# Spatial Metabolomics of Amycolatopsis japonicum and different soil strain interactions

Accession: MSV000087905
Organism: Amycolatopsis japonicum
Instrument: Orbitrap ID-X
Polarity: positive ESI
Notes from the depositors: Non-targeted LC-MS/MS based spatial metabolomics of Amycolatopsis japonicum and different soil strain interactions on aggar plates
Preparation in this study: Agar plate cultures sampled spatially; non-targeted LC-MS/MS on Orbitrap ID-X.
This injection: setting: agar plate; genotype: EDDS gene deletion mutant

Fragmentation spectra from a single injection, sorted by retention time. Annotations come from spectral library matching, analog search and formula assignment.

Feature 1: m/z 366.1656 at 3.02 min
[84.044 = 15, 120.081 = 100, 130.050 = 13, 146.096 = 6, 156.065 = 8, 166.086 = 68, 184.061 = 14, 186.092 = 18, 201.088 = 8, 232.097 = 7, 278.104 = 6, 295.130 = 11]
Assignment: C17H24N3O6+; most likely C17H23N3O6 as [M+H]+. No structure assigned. Likely class: Carboxylic acids and derivatives. Estimated probability 0.99.
Fragment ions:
  232.097: C13H14NO3+
  201.088: C8H13N2O4+
  186.092: C12H12NO+
  184.061: C8H10NO4+
  166.086: C9H12NO2+
  156.065: C7H10NO3+
  146.096: C10H12N+
  130.050: C5H8NO3+
  120.081: C8H10N+
  84.044: C4H6NO+
Candidates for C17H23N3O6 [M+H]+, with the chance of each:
  0.22 CC(N)C(=O)NC(CCC(=O)NC(Cc1ccccc1)C(=O)O)C(=O)O (in silico)
  0.78 something else

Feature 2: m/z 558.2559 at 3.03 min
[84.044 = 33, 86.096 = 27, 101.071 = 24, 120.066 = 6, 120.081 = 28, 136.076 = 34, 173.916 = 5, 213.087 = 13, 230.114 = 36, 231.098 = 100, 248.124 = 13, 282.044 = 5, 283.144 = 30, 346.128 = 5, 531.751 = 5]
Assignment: C27H36N5O8+; most likely C27H35N5O8 as [M+H]+. No structure assigned. Likely class: Polypeptides. Estimated probability 1.00.
Fragment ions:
  346.128: C18H20NO6+
  283.144: C17H19N2O2+
  248.124: C9H18N3O5+
  231.098: C9H15N2O5+
  230.114: C9H16N3O4+
  213.087: C9H13N2O4+
  136.076: C8H10NO+
  120.081: C8H10N+
  120.066: C4H10NO3+
  101.071: C4H9N2O+
  86.096: C5H12N+
  84.044: C4H6NO+
Candidates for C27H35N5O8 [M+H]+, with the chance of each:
  0.05 CC(O)C(NC(=O)C(CCC(N)=O)NC(=O)C(Cc1ccccc1)NC(=O)C(N)Cc1ccc(O)cc1)C(=O)O (in silico)
  0.05 CC(O)C(NC(=O)C(CCC(N)=O)NC(=O)C(Cc1ccc(O)cc1)NC(=O)C(N)Cc1ccccc1)C(=O)O (in silico)
  0.90 something else

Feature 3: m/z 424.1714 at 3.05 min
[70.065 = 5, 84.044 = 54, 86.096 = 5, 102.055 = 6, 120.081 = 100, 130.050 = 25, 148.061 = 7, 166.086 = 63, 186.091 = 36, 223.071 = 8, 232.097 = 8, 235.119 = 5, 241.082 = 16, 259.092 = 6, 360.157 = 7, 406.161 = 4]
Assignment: C19H26N3O8+; most likely C19H25N3O8 as [M+H]+. No structure assigned. Likely class: Carboxylic acids and derivatives. Estimated probability 1.00.
Fragment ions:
  406.161: C19H24N3O7+ (H2O lost)
  259.092: C10H15N2O6+
  241.082: C10H13N2O5+
  232.097: C13H14NO3+
  223.071: C10H11N2O4+
  186.091: C12H12NO+
  166.086: C9H12NO2+
  148.061: C5H10NO4+
  130.050: C5H8NO3+
  120.081: C8H10N+
  102.055: C4H8NO2+
  86.096: C5H12N+
  84.044: C4H6NO+
  70.065: C4H8N+
Candidates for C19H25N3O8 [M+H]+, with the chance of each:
  0.08 NC(CCC(=O)O)C(=O)NC(CCC(=O)NC(Cc1ccccc1)C(=O)O)C(=O)O
  0.03 NC(CCC(=O)NC(Cc1ccccc1)C(=O)O)C(=O)NC(CCC(=O)O)C(=O)O (in silico)
  0.89 something else

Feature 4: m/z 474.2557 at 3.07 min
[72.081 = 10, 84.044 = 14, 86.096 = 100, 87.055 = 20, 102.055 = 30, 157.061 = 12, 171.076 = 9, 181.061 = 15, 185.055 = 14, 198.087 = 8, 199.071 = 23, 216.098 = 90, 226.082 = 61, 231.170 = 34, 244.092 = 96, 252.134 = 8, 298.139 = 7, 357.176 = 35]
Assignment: C20H36N5O8+; most likely C20H35N5O8 as [M+H]+. No structure assigned. Likely class: Polypeptides. Estimated probability 0.99.
Fragment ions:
  357.176: C15H25N4O6+
  298.139: C13H20N3O5+
  252.134: C12H18N3O3+
  244.092: C9H14N3O5+
  231.170: C11H23N2O3+
  226.082: C9H12N3O4+
  216.098: C8H14N3O4+
  199.071: C8H11N2O4+
  198.087: C8H12N3O3+
  185.055: C7H9N2O4+
  181.061: C8H9N2O3+
  171.076: C7H11N2O3+
  157.061: C6H9N2O3+
  102.055: C4H8NO2+
  87.055: C3H7N2O+
  86.096: C5H12N+
  84.044: C4H6NO+
  72.081: C4H10N+
Candidates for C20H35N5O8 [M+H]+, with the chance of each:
  0.10 CC(C)CC(NC(=O)C(CCC(=O)O)NC(=O)C(N)CC(N)=O)C(=O)NC(C(=O)O)C(C)C (in silico)
  0.03 CCC(C)C(NC(=O)C(CCC(=O)O)NC(=O)C(N)CC(N)=O)C(=O)NC(C(=O)O)C(C)C (in silico)
  0.87 something else

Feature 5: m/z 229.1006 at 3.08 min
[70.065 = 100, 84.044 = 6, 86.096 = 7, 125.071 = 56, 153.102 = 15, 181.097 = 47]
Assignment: The ion is C10H17N2O2S+. Likely class: Carboxylic acids and derivatives. Estimated probability 1.00.
Fragment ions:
  181.097: C9H13N2O2+ (CH4S lost)
  153.102: C8H13N2O+ (C2H4OS lost)
  125.071: C6H9N2O+
  86.096: C5H12N+
  84.044: C4H6NO+
  70.065: C4H8N+

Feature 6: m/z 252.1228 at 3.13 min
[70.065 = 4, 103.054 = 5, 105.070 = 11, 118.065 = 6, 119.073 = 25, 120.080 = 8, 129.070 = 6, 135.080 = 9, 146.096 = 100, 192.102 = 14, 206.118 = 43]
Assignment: C13H18NO4+; most likely C13H17NO4 as [M+H]+. No structure assigned. Likely class: Carboxylic acids and derivatives. Estimated probability 0.98.
Fragment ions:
  206.118: C12H16NO2+ (CH2O2 lost)
  192.102: C11H14NO2+ (C2H4O2 lost)
  146.096: C10H12N+
  135.080: C9H11O+
  129.070: C10H9+
  120.080: C8H10N+
  119.073: C8H9N+•
  118.065: C8H8N+
  105.070: C8H9+
  103.054: C8H7+
  70.065: C4H8N+
Candidates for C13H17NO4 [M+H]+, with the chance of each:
  0.10 COC(=O)C(C)NC(Cc1ccccc1)C(=O)O (in silico)
  0.08 1-methyl hydrogen 3-phenyl-2(s),2'(s)-iminodipropionate, COC(=O)C(Cc1ccccc1)NC(C)C(=O)O
  0.04 CC(CC(=O)O)NC(Cc1ccccc1)C(=O)O (in silico)
  0.78 something else

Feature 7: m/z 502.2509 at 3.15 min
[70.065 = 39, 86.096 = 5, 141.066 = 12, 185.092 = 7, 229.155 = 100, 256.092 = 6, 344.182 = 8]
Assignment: C21H36N5O9+; most likely C21H35N5O9 as [M+H]+. No structure assigned. Estimated probability 0.99.
Fragment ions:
  344.182: C15H26N3O6+
  256.092: C10H14N3O5+
  229.155: C11H21N2O3+
  185.092: C8H13N2O3+
  141.066: C6H9N2O2+
  86.096: C5H12N+
  70.065: C4H8N+

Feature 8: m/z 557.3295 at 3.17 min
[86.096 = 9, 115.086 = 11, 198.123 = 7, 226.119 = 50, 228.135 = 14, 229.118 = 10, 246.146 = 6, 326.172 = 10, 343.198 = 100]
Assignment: C25H45N6O8+; most likely C25H44N6O8 as [M+H]+. No structure assigned. Likely class: Polypeptides. Estimated probability 0.97.
Fragment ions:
  343.198: C15H27N4O5+
  228.135: C10H18N3O3+
  226.119: C10H16N3O3+
  198.123: C9H16N3O2+
  115.086: C5H11N2O+
  86.096: C5H12N+

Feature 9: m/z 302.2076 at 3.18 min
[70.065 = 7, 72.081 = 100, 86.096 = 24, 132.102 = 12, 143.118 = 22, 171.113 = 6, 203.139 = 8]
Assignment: C14H28N3O4+; most likely C14H27N3O4 as [M+H]+. No structure assigned. Estimated probability 0.96.
Fragment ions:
  203.139: C9H19N2O3+ (C5H9NO lost)
  171.113: C8H15N2O2+
  143.118: C7H15N2O+
  132.102: C6H14NO2+
  86.096: C5H12N+
  72.081: C4H10N+
  70.065: C4H8N+
Candidates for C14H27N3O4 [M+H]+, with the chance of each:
  0.17 Ala-Val-Ile, CCC(C)C(NC(=O)C(NC(=O)C(C)N)C(C)C)C(=O)O
  0.12 Ala-Val-Leu, CC(C)CC(NC(=O)C(NC(=O)C(C)N)C(C)C)C(=O)O
  0.71 something else

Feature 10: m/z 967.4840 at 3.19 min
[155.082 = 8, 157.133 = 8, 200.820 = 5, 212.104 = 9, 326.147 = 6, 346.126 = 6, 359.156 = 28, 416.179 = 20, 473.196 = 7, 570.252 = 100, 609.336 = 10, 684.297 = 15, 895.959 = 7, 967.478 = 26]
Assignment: Not annotated.

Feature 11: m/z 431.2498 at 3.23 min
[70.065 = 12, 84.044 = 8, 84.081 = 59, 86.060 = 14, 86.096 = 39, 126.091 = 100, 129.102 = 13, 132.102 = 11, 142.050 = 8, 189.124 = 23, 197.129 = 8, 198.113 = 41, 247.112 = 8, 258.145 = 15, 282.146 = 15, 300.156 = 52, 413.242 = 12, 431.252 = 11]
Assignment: C19H35N4O7+; most likely C19H34N4O7 as [M+H]+. No structure assigned. Likely class: Carboxylic acids and derivatives. Estimated probability 0.99.
Fragment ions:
  431.252: C19H35N4O7+ (precursor)
  300.156: C15H24O6+•
  258.145: C11H20N3O4+
  198.113: C10H16NO3+
  197.129: C10H17N2O2+
  189.124: C8H17N2O3+
  142.050: C6H8NO3+
  132.102: C6H14NO2+
  129.102: C6H13N2O+
  126.091: C7H12NO+
  86.096: C5H12N+
  86.060: C4H8NO+
  84.081: C5H10N+
  84.044: C4H6NO+
  70.065: C4H8N+

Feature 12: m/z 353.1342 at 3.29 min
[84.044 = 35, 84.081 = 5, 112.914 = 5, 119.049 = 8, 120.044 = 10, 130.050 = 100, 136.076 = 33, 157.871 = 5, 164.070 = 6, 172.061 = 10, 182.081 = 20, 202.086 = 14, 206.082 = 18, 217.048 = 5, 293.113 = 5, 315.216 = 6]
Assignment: C16H21N2O7+; most likely C16H20N2O7 as [M+H]+. No structure assigned. Likely class: Carboxylic acids and derivatives. Estimated probability 0.96.
Fragment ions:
  293.113: C14H17N2O5+ (C2H4O2 lost)
  206.082: C11H12NO3+
  202.086: C12H12NO2+
  182.081: C9H12NO3+
  164.070: C9H10NO2+
  136.076: C8H10NO+
  130.050: C5H8NO3+
  120.044: C7H6NO+
  119.049: C8H7O+
  84.081: C5H10N+
  84.044: C4H6NO+
Candidates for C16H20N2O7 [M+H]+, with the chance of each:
  0.21 CC(=O)NC(CCC(=O)NC(Cc1ccc(O)cc1)C(=O)O)C(=O)O (in silico)
  0.79 something else

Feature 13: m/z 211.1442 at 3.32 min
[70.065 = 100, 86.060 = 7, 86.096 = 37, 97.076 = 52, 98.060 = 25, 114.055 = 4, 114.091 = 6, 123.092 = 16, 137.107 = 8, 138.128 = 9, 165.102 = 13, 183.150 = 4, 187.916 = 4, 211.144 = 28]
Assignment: C11H18N2O2, [M+H]+: Cyclo(proline-leucine) or an isomer (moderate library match). CC(C)CC1NC(=O)C2CCCN2C1=O. Class: Organic acids and derivatives / Carboxylic acids and derivatives.
Fragment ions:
  211.144: C11H19N2O2+ (precursor)
  138.128: C9H16N+ (C2H3NO2 lost)
  114.091: C6H12NO+ (C5H7NO lost)
  98.060: C5H8NO+
  86.096: C5H12N+
  70.065: C4H8N+

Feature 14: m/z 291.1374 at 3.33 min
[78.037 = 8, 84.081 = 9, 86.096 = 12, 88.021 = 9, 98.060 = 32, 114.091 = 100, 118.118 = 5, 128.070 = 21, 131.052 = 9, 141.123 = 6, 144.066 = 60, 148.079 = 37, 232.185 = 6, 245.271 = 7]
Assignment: C12H23N2O4S+; most likely C12H22N2O4S as [M+H]+. No structure assigned. Likely class: Carboxylic acids and derivatives. Estimated probability 0.97.
Fragment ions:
  148.079: C6H14NOS+
  144.066: C6H10NO3+
  131.052: C6H11OS+
  128.070: C6H10NO2+
  114.091: C6H12NO+
  98.060: C5H8NO+
  88.021: C3H6NS+
  86.096: C5H12N+
  84.081: C5H10N+
  78.037: C2H8NS+

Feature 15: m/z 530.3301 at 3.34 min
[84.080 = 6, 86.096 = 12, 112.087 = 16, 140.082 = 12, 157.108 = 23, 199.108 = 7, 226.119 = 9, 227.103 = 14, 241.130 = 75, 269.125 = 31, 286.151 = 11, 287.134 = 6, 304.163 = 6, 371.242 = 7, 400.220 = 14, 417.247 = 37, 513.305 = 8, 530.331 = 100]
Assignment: C23H44N7O7+; most likely C23H43N7O7 as [M+H]+. No structure assigned. Estimated probability 0.98.
Fragment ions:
  530.331: C23H44N7O7+ (precursor)
  287.134: C11H19N4O5+
  286.151: C11H20N5O4+
  269.125: C11H17N4O4+
  241.130: C10H17N4O3+
  226.119: C10H16N3O3+
  199.108: C9H15N2O3+
  157.108: C6H13N4O+
  140.082: C6H10N3O+
  112.087: C5H10N3+
  86.096: C5H12N+
  84.080: C5H10N+

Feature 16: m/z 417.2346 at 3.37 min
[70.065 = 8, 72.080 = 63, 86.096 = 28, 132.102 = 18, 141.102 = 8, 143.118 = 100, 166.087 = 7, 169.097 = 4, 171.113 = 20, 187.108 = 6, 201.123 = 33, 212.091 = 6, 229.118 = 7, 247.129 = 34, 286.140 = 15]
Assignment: C18H33N4O7+; most likely C18H32N4O7 as [M+H]+. No structure assigned. Likely class: Polypeptides. Estimated probability 0.96.
Fragment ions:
  286.140: C14H22O6+•
  247.129: C10H19N2O5+
  229.118: C10H17N2O4+
  212.091: C10H14NO4+
  201.123: C9H17N2O3+
  187.108: C8H15N2O3+
  171.113: C8H15N2O2+
  169.097: C8H13N2O2+
  166.087: C9H12NO2+
  143.118: C7H15N2O+
  141.102: C7H13N2O+
  132.102: C6H14NO2+
  86.096: C5H12N+
  72.080: C4H10N+
  70.065: C4H8N+

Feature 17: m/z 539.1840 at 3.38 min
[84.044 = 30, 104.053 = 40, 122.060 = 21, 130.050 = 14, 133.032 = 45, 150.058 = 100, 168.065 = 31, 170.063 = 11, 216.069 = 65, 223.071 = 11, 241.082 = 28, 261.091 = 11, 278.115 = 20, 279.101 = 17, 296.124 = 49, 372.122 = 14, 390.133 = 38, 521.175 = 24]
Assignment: C20H35N4O9S2+; most likely C20H34N4O9S2 as [M+H]+. No structure assigned. Likely class: Carboxylic acids and derivatives. Estimated probability 0.98.
Fragment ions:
  390.133: C15H24N3O7S+
  372.122: C15H22N3O6S+
  261.091: C18H13O2+
  223.071: C10H11N2O4+
  216.069: C9H14NO3S+
  170.063: C8H12NOS+
  168.065: C8H10NO3+
  150.058: C5H12NO2S+
  133.032: C5H9O2S+
  130.050: C5H8NO3+
  122.060: C7H8NO+
  104.053: C4H10NS+
  84.044: C4H6NO+
Candidates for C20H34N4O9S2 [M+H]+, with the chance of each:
  0.20 CSCCC(NC(=O)CCC(N)C(=O)NC(CCC(=O)NC(CCSC)C(=O)O)C(=O)O)C(=O)O (in silico)
  0.80 something else

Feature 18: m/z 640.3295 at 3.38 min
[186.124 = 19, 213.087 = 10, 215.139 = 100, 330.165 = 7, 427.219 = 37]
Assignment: C28H46N7O10+; most likely C28H45N7O10 as [M+H]+. No structure assigned. Likely class: Peptidomimetics. Estimated probability 0.96.
Fragment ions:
  330.165: C14H24N3O6+
  215.139: C10H19N2O3+
  186.124: C8H16N3O2+
Candidates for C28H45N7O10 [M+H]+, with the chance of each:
  0.14 CC(C)C(NC(=O)C1CCCN1C(=O)C(CC(=O)O)NC(=O)C1CCCN1C(=O)C(NC(=O)C(N)CC(N)=O)C(C)C)C(=O)O (in silico)
  0.86 something else

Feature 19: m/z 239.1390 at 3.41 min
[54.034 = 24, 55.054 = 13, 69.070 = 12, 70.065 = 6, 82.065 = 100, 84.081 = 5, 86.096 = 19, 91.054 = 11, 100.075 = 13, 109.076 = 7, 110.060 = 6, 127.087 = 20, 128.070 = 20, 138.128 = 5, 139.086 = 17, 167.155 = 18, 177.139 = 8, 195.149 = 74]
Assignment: The ion is C12H19N2O3+. Estimated probability 0.94.
Fragment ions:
  195.149: C11H19N2O+ (CO2 lost)
  177.139: C11H17N2+ (CH2O3 lost)
  167.155: C10H19N2+ (C2O3 lost)
  139.086: C7H11N2O+
  138.128: C9H16N+
  128.070: C6H10NO2+
  127.087: C6H11N2O+
  110.060: C6H8NO+
  109.076: C6H9N2+
  100.075: C5H10NO+
  91.054: C7H7+
  86.096: C5H12N+
  84.081: C5H10N+
  82.065: C5H8N+
  70.065: C4H8N+
  69.070: C5H9+
  55.054: C4H7+
  54.034: C3H4N+

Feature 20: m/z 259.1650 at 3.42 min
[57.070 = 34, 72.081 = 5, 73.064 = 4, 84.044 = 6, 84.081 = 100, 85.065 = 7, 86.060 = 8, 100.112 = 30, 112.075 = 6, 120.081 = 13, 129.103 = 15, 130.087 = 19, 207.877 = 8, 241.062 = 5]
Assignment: C12H23N2O4+; most likely C12H22N2O4 as [M+H]+. No structure assigned. Likely class: Carboxylic acids and derivatives. Estimated probability 0.94.
Fragment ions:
  129.103: C6H13N2O+
  120.081: C8H10N+
  112.075: C6H10NO+
  100.112: C6H14N+
  86.060: C4H8NO+
  85.065: C5H9O+
  84.081: C5H10N+
  84.044: C4H6NO+
  73.064: C4H9O+
  72.081: C4H10N+
  57.070: C4H9+

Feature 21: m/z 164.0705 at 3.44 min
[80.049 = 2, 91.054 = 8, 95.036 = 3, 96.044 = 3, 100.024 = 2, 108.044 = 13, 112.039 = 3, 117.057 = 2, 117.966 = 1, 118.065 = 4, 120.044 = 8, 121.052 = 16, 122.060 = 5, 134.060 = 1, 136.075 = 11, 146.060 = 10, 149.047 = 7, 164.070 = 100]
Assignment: C9H10NO2+; most likely C9H9NO2 as [M+H]+. No structure assigned. Estimated probability 0.95.
Fragment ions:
  164.070: C9H10NO2+ (precursor)
  149.047: C8H7NO2+•
  146.060: C9H8NO+ (H2O lost)
  136.075: C8H10NO+ (CO lost)
  134.060: C8H8NO+ (CH2O lost)
  122.060: C7H8NO+ (C2H2O lost)
  121.052: C7H7NO+•
  120.044: C7H6NO+ (C2H4O lost)
  118.065: C8H8N+ (CH2O2 lost)
  117.057: C8H7N+•
  112.039: C5H6NO2+ (C4H4 lost)
  108.044: C6H6NO+ (C3H4O lost)
  96.044: C5H6NO+ (C4H4O lost)
  95.036: C5H5NO+•
  91.054: C7H7+ (C2H3NO2 lost)
  80.049: C5H6N+ (C4H4O2 lost)
Candidates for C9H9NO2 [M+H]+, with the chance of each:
  0.18 3,4-dihydro-2H-quinolizine-1,6-dione, O=C1CCCn2c1cccc2=O
  0.14 3-hydroxy-5-methyl-5,6-dihydrocyclopenta[b]pyridin-7-one, CC1CC(=O)c2ncc(O)cc21
  0.68 something else

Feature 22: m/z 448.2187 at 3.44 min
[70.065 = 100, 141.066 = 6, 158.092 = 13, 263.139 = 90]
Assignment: C21H30N5O6+; most likely C21H29N5O6 as [M+H]+. No structure assigned. Likely class: Polypeptides. Estimated probability 1.00.
Fragment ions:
  263.139: C14H19N2O3+
  158.092: C6H12N3O2+
  141.066: C6H9N2O2+
  70.065: C4H8N+
Candidates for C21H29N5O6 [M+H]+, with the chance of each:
  0.20 CC(NC(=O)C(N)CC(N)=O)C(=O)N1CCCC1C(=O)NC(Cc1ccccc1)C(=O)O (in silico)
  0.80 something else

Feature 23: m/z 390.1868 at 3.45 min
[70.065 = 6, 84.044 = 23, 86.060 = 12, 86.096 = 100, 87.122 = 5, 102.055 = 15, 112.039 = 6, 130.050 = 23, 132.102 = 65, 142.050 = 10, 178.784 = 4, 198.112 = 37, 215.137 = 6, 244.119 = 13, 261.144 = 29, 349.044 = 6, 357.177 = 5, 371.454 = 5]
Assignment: C16H28N3O8+; most likely C16H27N3O8 as [M+H]+. No structure assigned. Likely class: Carboxylic acids and derivatives. Estimated probability 0.98.
Fragment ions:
  261.144: C11H21N2O5+
  198.112: C10H16NO3+
  142.050: C6H8NO3+
  132.102: C6H14NO2+
  130.050: C5H8NO3+
  112.039: C5H6NO2+
  102.055: C4H8NO2+
  86.096: C5H12N+
  86.060: C4H8NO+
  84.044: C4H6NO+
  70.065: C4H8N+
Candidates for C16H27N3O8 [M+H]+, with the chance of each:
  0.19 CC(C)CC(NC(=O)CCC(NC(=O)CCC(N)C(=O)O)C(=O)O)C(=O)O (in silico)
  0.81 something else

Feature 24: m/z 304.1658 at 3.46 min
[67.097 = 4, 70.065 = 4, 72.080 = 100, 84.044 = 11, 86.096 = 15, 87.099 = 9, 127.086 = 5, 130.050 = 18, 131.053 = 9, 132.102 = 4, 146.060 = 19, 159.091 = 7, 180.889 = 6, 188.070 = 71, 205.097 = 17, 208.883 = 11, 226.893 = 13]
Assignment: Formula C16H21N3O3, ion [M+H]+. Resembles Val-trp (CC(C)C(N)C(=O)NC(Cc1c[nH]c2ccccc12)C(=O)O) but not peak for peak; possibly an isomer. (Carboxylic acids and derivatives).
Fragment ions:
  205.097: C11H13N2O2+ (C5H9NO lost)
  188.070: C11H10NO2+
  159.091: C10H11N2+
  146.060: C9H8NO+
  127.086: C6H11N2O+
  86.096: C5H12N+
  84.044: C4H6NO+
  72.080: C4H10N+
  70.065: C4H8N+

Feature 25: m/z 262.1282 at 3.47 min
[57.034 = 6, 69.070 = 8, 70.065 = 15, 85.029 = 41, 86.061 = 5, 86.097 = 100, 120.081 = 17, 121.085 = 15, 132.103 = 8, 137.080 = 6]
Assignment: C11H20NO6+; most likely C11H19NO6 as [M+H]+. No structure assigned. Likely class: Carboxylic acids and derivatives. Estimated probability 0.98.
Fragment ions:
  137.080: C5H13O4+
  120.081: C8H10N+
  86.097: C5H12N+
  86.061: C4H8NO+
  85.029: C4H5O2+
  70.065: C4H8N+
  69.070: C5H9+
  57.034: C3H5O+
Candidates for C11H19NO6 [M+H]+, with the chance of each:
  0.15 CC(C)CC(NC(=O)CCC(O)C(=O)O)C(=O)O (in silico)
  0.85 something else

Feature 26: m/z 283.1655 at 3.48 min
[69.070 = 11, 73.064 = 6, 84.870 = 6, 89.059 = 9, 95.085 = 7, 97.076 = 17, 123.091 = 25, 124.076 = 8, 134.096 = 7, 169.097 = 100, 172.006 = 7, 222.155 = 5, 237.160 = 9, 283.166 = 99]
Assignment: The ion is C14H23N2O4+. Likely class: Carboxylic acids and derivatives. Estimated probability 0.99.
Fragment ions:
  283.166: C14H23N2O4+ (precursor)
  237.160: C13H21N2O2+ (CH2O2 lost)
  169.097: C8H13N2O2+
  134.096: C9H12N+
  124.076: C7H10NO+
  123.091: C7H11N2+
  97.076: C5H9N2+
  95.085: C7H11+
  73.064: C4H9O+
  69.070: C5H9+

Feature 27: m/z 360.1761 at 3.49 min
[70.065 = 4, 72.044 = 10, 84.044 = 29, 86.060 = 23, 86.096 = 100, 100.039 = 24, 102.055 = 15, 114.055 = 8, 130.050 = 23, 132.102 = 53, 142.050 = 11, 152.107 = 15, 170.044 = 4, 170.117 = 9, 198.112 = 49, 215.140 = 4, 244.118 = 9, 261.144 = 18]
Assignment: C15H26N3O7+; most likely C15H25N3O7 as [M+H]+. No structure assigned. Likely class: Carboxylic acids and derivatives. Estimated probability 0.97.
Fragment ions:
  261.144: C11H21N2O5+ (C4H5NO2 lost)
  244.118: C11H18NO5+
  198.112: C10H16NO3+
  170.117: C9H16NO2+
  170.044: C7H8NO4+
  152.107: C9H14NO+
  142.050: C6H8NO3+
  132.102: C6H14NO2+
  130.050: C5H8NO3+
  114.055: C5H8NO2+
  102.055: C4H8NO2+
  100.039: C4H6NO2+
  86.096: C5H12N+
  86.060: C4H8NO+
  84.044: C4H6NO+
  72.044: C3H6NO+
  70.065: C4H8N+
Candidates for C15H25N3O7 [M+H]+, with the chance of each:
  0.12 CC(=O)NCC(=O)NC(CCC(=O)NC(CC(C)C)C(=O)O)C(=O)O (in silico)
  0.88 something else

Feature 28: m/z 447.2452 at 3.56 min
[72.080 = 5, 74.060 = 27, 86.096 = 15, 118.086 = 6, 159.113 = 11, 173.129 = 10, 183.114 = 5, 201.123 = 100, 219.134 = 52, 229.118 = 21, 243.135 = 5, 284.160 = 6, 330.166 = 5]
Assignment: C19H35N4O8+; most likely C19H34N4O8 as [M+H]+. No structure assigned. Likely class: Polypeptides. Estimated probability 1.00.
Fragment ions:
  330.166: C14H24N3O6+
  284.160: C13H22N3O4+
  229.118: C10H17N2O4+
  219.134: C9H19N2O4+
  201.123: C9H17N2O3+
  173.129: C8H17N2O2+
  159.113: C7H15N2O2+
  118.086: C5H12NO2+
  86.096: C5H12N+
  74.060: C3H8NO+
  72.080: C4H10N+

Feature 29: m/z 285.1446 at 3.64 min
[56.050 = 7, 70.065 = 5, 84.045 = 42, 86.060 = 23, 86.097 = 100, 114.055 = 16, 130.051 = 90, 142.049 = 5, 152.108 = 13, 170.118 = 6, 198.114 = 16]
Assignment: The ion is C13H21N2O5+. Likely class: Carboxylic acids and derivatives. Estimated probability 0.93.
Fragment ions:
  170.118: C9H16NO2+
  142.049: C6H8NO3+
  130.051: C5H8NO3+
  114.055: C5H8NO2+
  86.097: C5H12N+
  86.060: C4H8NO+
  84.045: C4H6NO+
  70.065: C4H8N+
  56.050: C3H6N+
Candidates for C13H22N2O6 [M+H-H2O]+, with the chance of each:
  0.16 CC(=O)NC(CCC(=O)NC(CC(C)C)C(=O)O)C(=O)O (in silico)
  0.84 something else
